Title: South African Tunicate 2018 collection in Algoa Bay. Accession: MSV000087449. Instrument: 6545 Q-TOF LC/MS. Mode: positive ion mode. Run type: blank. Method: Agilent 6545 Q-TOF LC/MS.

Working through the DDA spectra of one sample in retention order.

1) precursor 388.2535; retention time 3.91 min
strong (>30%): 87.045 [C4H7O2+] 89.060 [C4H9O2+] 133.087 [C6H13O3+]
medium (5-30%): 95.050 161.196 164.091 [C6H14NO4+] 188.106 344.127 348.874
Result: Composition C16H38NO9+; not identified further.

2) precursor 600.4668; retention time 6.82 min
strong (>30%): 71.085 [C5H11+] 89.060 [C4H9O2+] 97.101 [C7H13+] 133.084 177.110 186.218 583.445 584.435 [C29H62NO10+ (loss of CH4)]
medium (5-30%): 73.065 [C4H9O+] 74.068 121.054 178.115 221.139 [C10H21O5+] 283.172 301.277 [C21H35N+•] 416.255 483.364 556.393
Result: Composition C30H66NO10+; not identified further. Class: Organooxygen compounds.

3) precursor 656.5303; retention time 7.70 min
strong (>30%): 89.060 133.086 656.530 [C34H74NO10+ precursor]
medium (5-30%): 57.069 [C4H9+] 73.066 99.116 134.088 144.076 145.118 177.113 189.151 [C13H19N+•] 190.149 213.220 [C14H29O+] 280.183 [C20H24O+•] 321.174 459.279 460.282 471.311
Result: Composition C34H74NO10+; not identified further. Class: Organooxygen compounds.

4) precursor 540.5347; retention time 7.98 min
strong (>30%): 540.536 [C34H70NO3+ precursor]
medium (5-30%): 89.060 256.262 [C16H34NO+] 311.294 [C20H39O2+] 312.292 327.199
weak (<5%): 90.062 126.065 137.095 240.228 256.227 [C15H30NO2+] 271.118 274.276 284.296 [C18H38NO+] 285.276 286.123 371.227 458.129
Result: Composition C34H70NO3+; not identified further.

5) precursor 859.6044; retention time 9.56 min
strong (>30%): 441.300 442.300
medium (5-30%): 85.100 [C6H13+] 87.043 [C4H7O2+] 120.082 203.176 221.084 259.168 [C17H23O2+] 316.163
weak (<5%): 177.106 184.073 319.122 421.252 490.262 815.547 [C49H76NaO8+ (loss of C3H8)]
Result: Composition C52H84NaO8+; not identified further.

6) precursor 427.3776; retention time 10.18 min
strong (>30%): 185.117 [C10H17O3+]
medium (5-30%): 57.069 69.069 [C5H9+] 71.086 [C5H11+] 121.097 139.112 [C9H15O+] 186.121 333.220
weak (<5%): 111.119 158.079 369.139
Result: C26H51O4+; most likely C26H50O4 as [M+H]+. No structure assigned.
Candidates for C26H50O4 [M+H]+, with the chance of each: bis (2ethylhexyl) sebacate, CCCCC(CC)COC(=O)CCCCCCCCC(=O)OCC(CC)CCCC 0.21 | Dioctyl sebacate, CCCCCCCCOC(=O)CCCCCCCCC(=O)OCCCCCCCC 0.08 | none of these 0.71
